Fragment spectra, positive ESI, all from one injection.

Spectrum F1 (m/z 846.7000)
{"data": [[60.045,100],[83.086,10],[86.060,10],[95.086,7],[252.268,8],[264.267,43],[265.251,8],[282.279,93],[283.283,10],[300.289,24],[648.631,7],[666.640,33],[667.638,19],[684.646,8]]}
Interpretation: C48H96NO10+; most likely C48H95NO10 as [M+H]+. No structure assigned. Estimated probability 0.97. Retention 406 s.

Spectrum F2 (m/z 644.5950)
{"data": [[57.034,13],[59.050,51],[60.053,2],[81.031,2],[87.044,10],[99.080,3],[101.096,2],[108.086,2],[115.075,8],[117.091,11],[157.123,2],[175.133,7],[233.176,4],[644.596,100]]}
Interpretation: [M+Na]+ of Cer 40:1;O2, C40H79NO3. Another ion of the same compound would help confirm this. Estimated probability 0.91. Retention 425 s.

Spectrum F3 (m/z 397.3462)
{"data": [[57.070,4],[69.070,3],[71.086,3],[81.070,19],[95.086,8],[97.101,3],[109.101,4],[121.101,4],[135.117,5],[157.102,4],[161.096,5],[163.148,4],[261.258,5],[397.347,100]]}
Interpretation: Assigned ions: 261.258 C19H33+, 163.148 C12H19+, 161.096 C11H13O+, 135.117 C10H15+, 95.086 C7H11+, 81.070 C6H9+. C28H45O+; most likely C28H44O as [M+H]+. No structure assigned. Estimated probability 0.76. Retention 388 s.
Chance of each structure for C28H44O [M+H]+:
- 0.10 campesta-3,5-dien-7-one, CC(C)C(C)CCC(C)C1CCC2C3C(=O)C=C4C=CCCC4(C)C3CCC12C
- 0.90 not listed

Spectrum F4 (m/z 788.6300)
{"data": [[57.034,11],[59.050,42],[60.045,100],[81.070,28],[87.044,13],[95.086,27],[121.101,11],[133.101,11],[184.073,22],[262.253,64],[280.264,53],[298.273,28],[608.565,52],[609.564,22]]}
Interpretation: Main product ions: 608.565 C38H74NO4+, 280.264 C18H34NO+, 262.253 C18H32N+, 60.045 C2H6NO+. C44H86NO10+; most likely C44H85NO10 as [M+H]+. No structure assigned. Estimated probability 0.91. Retention 389 s.

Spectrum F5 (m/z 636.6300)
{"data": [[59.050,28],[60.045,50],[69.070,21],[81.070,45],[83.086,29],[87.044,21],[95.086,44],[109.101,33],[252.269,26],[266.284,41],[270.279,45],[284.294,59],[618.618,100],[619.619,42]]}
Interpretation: [M+H]+ of Cer 41:1;O2, C41H81NO3. Estimated probability 0.94. Retention 410 s.

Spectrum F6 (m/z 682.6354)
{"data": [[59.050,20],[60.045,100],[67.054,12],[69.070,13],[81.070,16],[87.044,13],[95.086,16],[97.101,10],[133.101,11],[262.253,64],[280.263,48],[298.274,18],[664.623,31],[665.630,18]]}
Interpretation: Composition C42H84NO5+; not identified further. Estimated probability 1.00. Retention 453 s.

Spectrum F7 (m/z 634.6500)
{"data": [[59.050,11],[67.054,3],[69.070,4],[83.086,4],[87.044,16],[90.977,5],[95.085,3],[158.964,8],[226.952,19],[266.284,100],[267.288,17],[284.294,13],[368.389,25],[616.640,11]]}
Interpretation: Peaks explained: 368.389 C24H50NO+, 266.284 C18H36N+, 87.044 C4H7O2+. Composition C42H84NO2+; not identified further. Estimated probability 1.00. Retention 456 s.

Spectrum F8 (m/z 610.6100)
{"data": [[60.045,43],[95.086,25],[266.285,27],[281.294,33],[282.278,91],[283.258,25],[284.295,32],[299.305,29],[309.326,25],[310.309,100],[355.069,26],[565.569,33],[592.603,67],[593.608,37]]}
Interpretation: Assigned ions: 592.603 C39H78NO2+, 310.309 C20H40NO+, 282.278 C18H36NO+. C39H80NO3+; most likely C39H79NO3 as [M+H]+. No structure assigned. Estimated probability 0.99. Retention 420 s.

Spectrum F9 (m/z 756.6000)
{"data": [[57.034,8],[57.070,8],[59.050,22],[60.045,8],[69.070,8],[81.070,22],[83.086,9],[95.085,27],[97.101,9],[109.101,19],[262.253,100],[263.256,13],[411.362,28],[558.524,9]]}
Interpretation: C43H82NO9+; most likely C43H81NO9 as [M+H]+. No structure assigned. Estimated probability 0.93. Retention 385 s.

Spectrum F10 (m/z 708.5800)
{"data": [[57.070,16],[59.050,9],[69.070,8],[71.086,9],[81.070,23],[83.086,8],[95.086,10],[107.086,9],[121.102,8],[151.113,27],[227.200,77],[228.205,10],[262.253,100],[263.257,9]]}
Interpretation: Fragments: 262.253 C18H32N+, 227.200 C14H27O2+, 151.113 C10H15O+, 95.086 C7H11+, 81.070 C6H9+, 57.070 C4H9+. C42H78NO7+; most likely C42H79NO8 as [M+H-H2O]+. No structure assigned. Estimated probability 0.93. Retention 383 s.

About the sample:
Sample origin: Homo sapiens
Instrument: Q Exactive
Study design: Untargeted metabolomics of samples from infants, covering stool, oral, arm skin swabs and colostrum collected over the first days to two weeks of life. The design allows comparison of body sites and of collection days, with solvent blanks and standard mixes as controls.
This injection: material: feces; extract: ethanol-water (9:1); time: day 4; method: C18 reverse phase, positive ESI, Q Exactive
Keywords: SEED, untargeted metabolomics, fecal
MassIVE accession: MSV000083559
